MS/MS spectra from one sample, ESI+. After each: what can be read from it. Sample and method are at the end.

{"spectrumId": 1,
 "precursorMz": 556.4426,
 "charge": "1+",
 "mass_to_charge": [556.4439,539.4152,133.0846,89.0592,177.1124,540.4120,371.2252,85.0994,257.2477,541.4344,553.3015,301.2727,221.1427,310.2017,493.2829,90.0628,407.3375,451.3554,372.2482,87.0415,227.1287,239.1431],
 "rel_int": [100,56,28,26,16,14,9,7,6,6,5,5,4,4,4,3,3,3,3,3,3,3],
 "ann": ["precursor","C28H59O9+","","C4H9O2+","","C27H58NO9+","C16H35O9+","","C16H33O2+","","","C18H37O3+","","","","","C22H47O6+","","","","C12H19O4+","C17H19O+"]}
Interpretation: The ion is C28H62NO9+. Retention 6.7 min.

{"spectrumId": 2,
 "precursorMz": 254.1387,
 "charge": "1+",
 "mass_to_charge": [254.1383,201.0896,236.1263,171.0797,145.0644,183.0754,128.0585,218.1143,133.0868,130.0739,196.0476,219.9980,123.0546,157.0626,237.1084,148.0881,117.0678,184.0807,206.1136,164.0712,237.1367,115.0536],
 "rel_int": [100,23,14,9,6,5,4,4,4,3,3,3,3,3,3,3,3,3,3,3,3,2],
 "ann": ["precursor","C13H13O2+","C13H18NO3+","C12H11O+","C10H9O+","","","","","","","","","","","C10H12O+•","","","","C9H10NO2+","C13H19NO3+•","C9H7+"]}
Interpretation: C13H20NO4+; most likely C13H19NO4 as [M+H]+. No structure assigned. Retention 2.8 min.
Structure candidates for C13H19NO4 [M+H]+, most likely first: NCC(O)COc1cccc2c1CC(O)C(O)C2: 0.37 | not listed: 0.63

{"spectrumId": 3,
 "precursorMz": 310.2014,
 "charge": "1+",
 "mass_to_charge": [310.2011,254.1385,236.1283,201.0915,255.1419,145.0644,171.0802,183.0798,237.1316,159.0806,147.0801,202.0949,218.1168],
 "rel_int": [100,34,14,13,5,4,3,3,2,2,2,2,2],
 "ann": ["precursor","C13H20NO4+","C13H18NO3+","","","C10H9O+","","","","C11H11O+","C10H11O+","",""]}
Interpretation: nadolol, CC(C)(C)NCC(O)COc1cccc2c1CC(O)C(O)C2 or a close isomer (C17H27NO4, [M+H]+). Likely class: Tetralins. Retention 2.7 min.
Structure candidates for C17H27NO4 [M+H]+, most likely first: nadolol, CC(C)(C)NCC(O)COc1cccc2c1CC(O)C(O)C2: 0.50 | CC(C)(C)NC(C)(O)COc1cccc2c1CC(O)C(O)C2: 0.06 | not listed: 0.44

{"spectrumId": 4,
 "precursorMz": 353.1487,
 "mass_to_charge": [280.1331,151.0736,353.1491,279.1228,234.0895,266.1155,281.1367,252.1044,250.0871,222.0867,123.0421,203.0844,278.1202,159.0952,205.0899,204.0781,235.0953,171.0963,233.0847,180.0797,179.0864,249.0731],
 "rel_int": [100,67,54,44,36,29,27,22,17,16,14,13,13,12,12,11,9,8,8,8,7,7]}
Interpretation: Unassigned. Retention 3.4 min.

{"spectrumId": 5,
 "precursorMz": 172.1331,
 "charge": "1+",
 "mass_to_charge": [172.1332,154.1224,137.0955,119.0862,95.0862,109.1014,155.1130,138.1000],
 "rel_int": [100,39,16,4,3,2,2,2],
 "ann": ["precursor","C9H16NO+","C9H13O+","C9H11+","C7H11+","C8H13+","",""]}
Interpretation: Neutral formula C9H17NO2 ([M+H]+); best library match gabapentin, SMILES NCC1(CC(=O)O)CCCCC1. Retention 2.4 min.

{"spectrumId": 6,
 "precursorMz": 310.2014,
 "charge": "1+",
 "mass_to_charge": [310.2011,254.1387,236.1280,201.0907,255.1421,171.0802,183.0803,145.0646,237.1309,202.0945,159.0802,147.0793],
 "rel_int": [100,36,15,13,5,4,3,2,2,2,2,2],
 "ann": ["precursor","C13H20NO4+ (piece *NCC(O)COc1cccc2c1CC(O)C(O)C2)","C13H18NO3+","","","","","C10H9O+","","","",""]}
Interpretation: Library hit: nadolol; C17H27NO4; [M+H]+; c12cccc(OCC(O)CNC(C)(C)C)c1CC(O)C(O)C2. Retention 2.7 min.

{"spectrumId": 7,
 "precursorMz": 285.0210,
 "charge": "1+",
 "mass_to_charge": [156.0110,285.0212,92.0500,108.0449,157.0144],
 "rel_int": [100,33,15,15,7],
 "ann": ["C6H6NO2S+","precursor","C6H6N+","C6H6NO+",""]}
Interpretation: [M+H]+ of Sulfachloropyridazine (C10H9ClN4O2S); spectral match. Nc1ccc(S(=O)(=O)Nc2ccc(Cl)nn2)cc1 Ambiguous: Sulfaclozine (Nc1ccc(S(=O)(=O)Nc2cncc(Cl)n2)cc1) fits too. Retention 3.1 min.

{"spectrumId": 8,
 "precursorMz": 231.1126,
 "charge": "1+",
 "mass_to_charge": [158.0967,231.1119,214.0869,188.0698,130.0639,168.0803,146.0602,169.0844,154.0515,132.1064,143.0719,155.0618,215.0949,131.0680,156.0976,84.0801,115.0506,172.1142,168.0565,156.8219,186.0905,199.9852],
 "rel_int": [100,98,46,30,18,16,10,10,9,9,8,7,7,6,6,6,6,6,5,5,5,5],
 "ann": ["C11H12N+","precursor","C13H12NO2+","C11H10NO2+","C9H8N+","C12H10N+","C9H8NO+","","","","","","","","","","","","","","",""]}
Interpretation: Formula C13H14N2O2, ion [M+H]+. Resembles Tetrahydroharman-3-carboxylic acid (CC1NC(C(=O)O)Cc2c1[nH]c1ccccc21) but not peak for peak; possibly an isomer. Retention 2.8 min.

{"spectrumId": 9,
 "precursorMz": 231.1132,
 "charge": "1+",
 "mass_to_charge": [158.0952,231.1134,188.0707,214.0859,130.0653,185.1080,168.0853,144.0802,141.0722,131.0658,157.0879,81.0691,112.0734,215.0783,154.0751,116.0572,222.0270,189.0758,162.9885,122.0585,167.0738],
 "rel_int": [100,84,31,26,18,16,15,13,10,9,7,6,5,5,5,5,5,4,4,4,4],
 "ann": ["C11H12N+","precursor","C11H10NO2+","C13H12NO2+","C9H8N+","C12H13N2+","","C10H10N+","","","","","","","","","","","","",""]}
Interpretation: [M+H]+ of C13H14N2O2. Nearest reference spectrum Tetrahydroharman-3-carboxylic acid, CC1NC(C(=O)O)Cc2c1[nH]c1ccccc21; the fit is partial, so an isomer is as likely. Retention 2.7 min.

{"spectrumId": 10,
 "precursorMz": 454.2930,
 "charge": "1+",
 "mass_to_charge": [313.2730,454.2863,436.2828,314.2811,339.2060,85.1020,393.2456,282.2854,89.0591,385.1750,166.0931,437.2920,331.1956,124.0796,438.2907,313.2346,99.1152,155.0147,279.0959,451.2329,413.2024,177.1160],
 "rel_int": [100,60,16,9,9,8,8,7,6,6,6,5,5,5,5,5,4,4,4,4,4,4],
 "ann": ["C19H37O3+","","C21H43NO6P+","","C19H32O3P+","C6H13+","","","C4H9O2+","","","","","","","C18H33O4+","","","","","",""]}
Interpretation: LPE 16:0, C21H44NO7P, [M+H]+; lysophosphatidylethanolamine by its class-specific fragments. Retention 5.9 min.

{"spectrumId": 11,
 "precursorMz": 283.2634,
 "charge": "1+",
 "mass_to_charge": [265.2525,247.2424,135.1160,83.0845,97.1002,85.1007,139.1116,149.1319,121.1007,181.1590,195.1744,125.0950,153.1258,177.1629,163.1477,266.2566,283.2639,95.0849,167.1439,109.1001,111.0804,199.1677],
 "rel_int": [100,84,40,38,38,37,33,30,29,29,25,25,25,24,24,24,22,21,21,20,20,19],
 "ann": ["C18H33O+","C18H31+","C10H15+","C6H11+","C7H13+","C6H13+","C9H15O+","C11H17+","C9H13+","C12H21O+","C13H23O+","C8H13O+","","","","","precursor","C7H11+","","C8H13+","C7H11O+","C12H23O2+"]}
Interpretation: The ion is C18H35O2+. Retention 6.6 min.

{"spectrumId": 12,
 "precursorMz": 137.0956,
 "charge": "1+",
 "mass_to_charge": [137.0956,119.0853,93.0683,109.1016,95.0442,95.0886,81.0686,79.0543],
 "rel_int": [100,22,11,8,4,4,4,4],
 "ann": ["precursor","C9H11+","","C8H13+","","","","C6H7+"]}
Interpretation: The ion is C9H13O+. Possibly formed in the source. Retention 2.4 min.

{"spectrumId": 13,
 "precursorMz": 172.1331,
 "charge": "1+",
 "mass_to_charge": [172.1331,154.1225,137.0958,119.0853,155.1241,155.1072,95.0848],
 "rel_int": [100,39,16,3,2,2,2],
 "ann": ["precursor","C9H16NO+","C9H13O+","C9H11+","","C9H15O2+","C7H11+"]}
Interpretation: [M+H]+ of gabapentin (C9H17NO2); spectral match. NCC1(CC(=O)O)CCCCC1. Retention 2.4 min.

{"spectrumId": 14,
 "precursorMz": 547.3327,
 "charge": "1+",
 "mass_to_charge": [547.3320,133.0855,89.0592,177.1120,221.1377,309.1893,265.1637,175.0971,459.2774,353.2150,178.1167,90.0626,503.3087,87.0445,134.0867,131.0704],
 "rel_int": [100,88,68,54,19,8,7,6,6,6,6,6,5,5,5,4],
 "ann": ["precursor","","C4H9O2+","","","C14H29O7+","C12H25O6+","C8H15O4+","C20H43O11+","C16H33O8+","","","","C4H7O2+","","C6H11O3+"]}
Interpretation: The ion is C24H51O13+. Retention 3.1 min.

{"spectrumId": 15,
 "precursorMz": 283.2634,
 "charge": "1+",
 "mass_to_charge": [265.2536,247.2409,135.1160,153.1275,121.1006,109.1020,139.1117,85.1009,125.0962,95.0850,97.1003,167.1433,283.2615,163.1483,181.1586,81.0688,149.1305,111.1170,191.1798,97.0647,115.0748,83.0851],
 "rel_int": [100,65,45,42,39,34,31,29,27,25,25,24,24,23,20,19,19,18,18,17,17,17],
 "ann": ["C18H33O+","C18H31+","C10H15+","C10H17O+","C9H13+","C8H13+","C9H15O+","C6H13+","C8H13O+","C7H11+","C7H13+","C11H19O+","precursor","","C12H21O+","C6H9+","","C8H15+","","C6H9O+","C6H11O2+","C6H11+"]}
Interpretation: The ion is C18H35O2+. Retention 6.5 min.

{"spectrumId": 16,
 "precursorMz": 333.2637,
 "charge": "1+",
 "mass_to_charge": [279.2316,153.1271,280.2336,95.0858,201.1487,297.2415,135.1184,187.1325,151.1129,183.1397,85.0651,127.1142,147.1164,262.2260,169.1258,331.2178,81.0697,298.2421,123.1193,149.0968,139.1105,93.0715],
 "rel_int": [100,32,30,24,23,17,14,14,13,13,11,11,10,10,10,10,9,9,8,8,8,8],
 "ann": ["C18H31O2+","C10H17O+","","C7H11+","C11H21O3+","C18H33O3+","","C10H19O3+","","","C5H9O+","","C11H15+","","","","C6H9+","","","C10H13O+","C9H15O+",""]}
Interpretation: C18H37O5+; most likely C18H36O5 as [M+H]+. No structure assigned. Likely class: Fatty Acyls. Retention 4.9 min.
Structure candidates for C18H36O5 [M+H]+, most likely first: 10,11,12-trihydroxyoctadecanoic acid, CCCCCCC(O)C(O)C(O)CCCCCCCCC(=O)O: 0.09 | 9,11,12-trihydroxyoctadecanoic acid, CCCCCCC(O)C(O)CC(O)CCCCCCCC(=O)O: 0.04 | 9,10,12-trihydroxyoctadecanoic acid, CCCCCCC(O)CC(O)C(O)CCCCCCCC(=O)O: 0.04 | Isophloionolic acid, O=C(O)CCCCCCCC(O)C(O)CCCCCCCCO: 0.03 | not listed: 0.80

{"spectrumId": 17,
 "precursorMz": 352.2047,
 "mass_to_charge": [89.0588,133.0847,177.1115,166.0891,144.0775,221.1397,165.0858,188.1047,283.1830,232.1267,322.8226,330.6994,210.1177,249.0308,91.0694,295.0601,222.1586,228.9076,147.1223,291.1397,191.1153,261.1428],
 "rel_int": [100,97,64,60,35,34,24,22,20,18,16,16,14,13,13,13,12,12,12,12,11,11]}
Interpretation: No confident match or formula. Retention 3.3 min.

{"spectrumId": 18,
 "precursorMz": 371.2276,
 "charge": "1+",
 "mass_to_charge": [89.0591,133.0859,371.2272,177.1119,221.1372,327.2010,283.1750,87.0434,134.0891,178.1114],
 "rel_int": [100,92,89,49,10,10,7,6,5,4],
 "ann": ["C4H9O2+ (piece *CCOCCO)","","precursor","","","C14H31O8+","C12H27O7+ (piece *OCCOCCOCCOCCOCCOCCO)","C4H7O2+","",""]}
Interpretation: Best structure, with high confidence: Octaethylene glycol, OCCOCCOCCOCCOCCOCCOCCOCCO (C16H34O9, [M+H]+). Likely class: Organooxygen compounds. Retention 2.8 min.
Structure candidates for C16H34O9 [M+H]+, most likely first: Octaethylene glycol, OCCOCCOCCOCCOCCOCCOCCOCCO: 0.90 | not listed: 0.10

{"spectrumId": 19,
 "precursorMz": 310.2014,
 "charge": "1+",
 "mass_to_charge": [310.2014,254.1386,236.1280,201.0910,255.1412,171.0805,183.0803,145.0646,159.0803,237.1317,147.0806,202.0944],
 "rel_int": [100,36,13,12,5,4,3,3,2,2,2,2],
 "ann": ["precursor","C13H20NO4+ (piece *NCC(O)COc1cccc2c1CC(O)C(O)C2)","C13H18NO3+","","","","","C10H9O+","","","",""]}
Interpretation: [M+H]+ of nadolol (C17H27NO4); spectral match. CC(C)(C)NCC(O)COc1cccc2c1CC(O)C(O)C2. Class: Benzenoids > Tetralins. Retention 2.7 min.

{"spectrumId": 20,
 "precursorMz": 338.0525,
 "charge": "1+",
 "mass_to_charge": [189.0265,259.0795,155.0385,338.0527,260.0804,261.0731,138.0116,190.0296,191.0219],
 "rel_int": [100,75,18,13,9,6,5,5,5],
 "ann": ["C5H9N4S2+ (piece *SCc1csc(N=C(N)N)n1)","C8H15N6S2+ (piece *N=C(N)CCSCc1csc(N=C(N)N)n1)","C5H7N4S+ (piece *Cc1csc(N=C(N)N)n1)","precursor","","","C5H4N3S+","",""]}
Interpretation: Best structure, with high confidence: famotidine, NC(N)=Nc1nc(CSCCC(N)=NS(N)(=O)=O)cs1 (C8H15N7O2S3, [M+H]+). Likely class: Azoles. Retention 2.3 min.
Structure candidates for C8H15N7O2S3 [M+H]+, most likely first: famotidine, NC(N)=Nc1nc(CSCCC(N)=NS(N)(=O)=O)cs1: 0.94 | not listed: 0.06

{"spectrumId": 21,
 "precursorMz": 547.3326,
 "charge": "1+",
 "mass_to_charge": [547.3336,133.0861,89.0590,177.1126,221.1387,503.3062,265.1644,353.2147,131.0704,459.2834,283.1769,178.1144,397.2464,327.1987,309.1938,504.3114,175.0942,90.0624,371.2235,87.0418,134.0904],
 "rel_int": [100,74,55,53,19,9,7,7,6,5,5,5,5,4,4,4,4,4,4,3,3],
 "ann": ["precursor","","C4H9O2+","","","C22H47O12+","C12H25O6+","C16H33O8+","C6H11O3+","","","","","C14H31O8+","","","","","","",""]}
Interpretation: The ion is C24H51O13+. Likely class: Organooxygen compounds. Retention 3.1 min.

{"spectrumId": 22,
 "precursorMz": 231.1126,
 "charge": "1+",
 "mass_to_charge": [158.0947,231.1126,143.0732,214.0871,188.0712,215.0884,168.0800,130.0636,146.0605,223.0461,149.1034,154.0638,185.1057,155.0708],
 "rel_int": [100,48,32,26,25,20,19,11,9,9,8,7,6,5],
 "ann": ["","precursor","C10H9N+•","C13H12NO2+","C11H10NO2+","","C12H10N+","","C9H8NO+","","","C11H8N+","",""]}
Interpretation: Neutral formula C13H14N2O2 ([M+H]+); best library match Tetrahydroharman-3-carboxylic acid, SMILES CC1NC(C(=O)O)Cc2c1[nH]c1ccccc21. Stereochemistry is not determined. (Harmala alkaloids). Retention 2.7 min.

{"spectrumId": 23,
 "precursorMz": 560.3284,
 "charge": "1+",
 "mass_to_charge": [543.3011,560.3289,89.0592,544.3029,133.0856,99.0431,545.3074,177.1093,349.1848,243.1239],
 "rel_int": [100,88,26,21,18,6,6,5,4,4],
 "ann": ["C24H47O13+","precursor","C4H9O2+","","","C5H7O2+","","","",""]}
Interpretation: C24H50NO13+; most likely C24H46O13 as [M+NH4]+. No structure assigned. Retention 3.0 min.

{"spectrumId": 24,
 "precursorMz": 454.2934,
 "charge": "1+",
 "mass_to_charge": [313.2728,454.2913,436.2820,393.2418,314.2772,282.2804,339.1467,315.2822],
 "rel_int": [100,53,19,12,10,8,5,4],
 "ann": ["C19H37O3+","precursor","C21H43NO6P+","","","","",""]}
Interpretation: Level 3: LPE 16:0 | C21H44NO7P | [M+H]+. Retention 5.9 min.

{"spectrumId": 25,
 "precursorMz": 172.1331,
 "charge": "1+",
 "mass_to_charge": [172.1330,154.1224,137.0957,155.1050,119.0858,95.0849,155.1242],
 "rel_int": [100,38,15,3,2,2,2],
 "ann": ["precursor","C9H16NO+","C9H13O+","","C9H11+","C7H11+",""]}
Interpretation: C9H17NO2, seen as [M+H]+. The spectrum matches gabapentin, NCC1(CC(=O)O)CCCCC1 (MSI level 2). Retention 2.4 min.

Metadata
Organism: Homo sapiens
MS platform: maXis
Study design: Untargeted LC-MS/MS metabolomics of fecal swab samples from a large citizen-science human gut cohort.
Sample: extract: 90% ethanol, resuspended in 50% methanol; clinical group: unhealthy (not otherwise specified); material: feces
Project: AmericanGut3K dataset
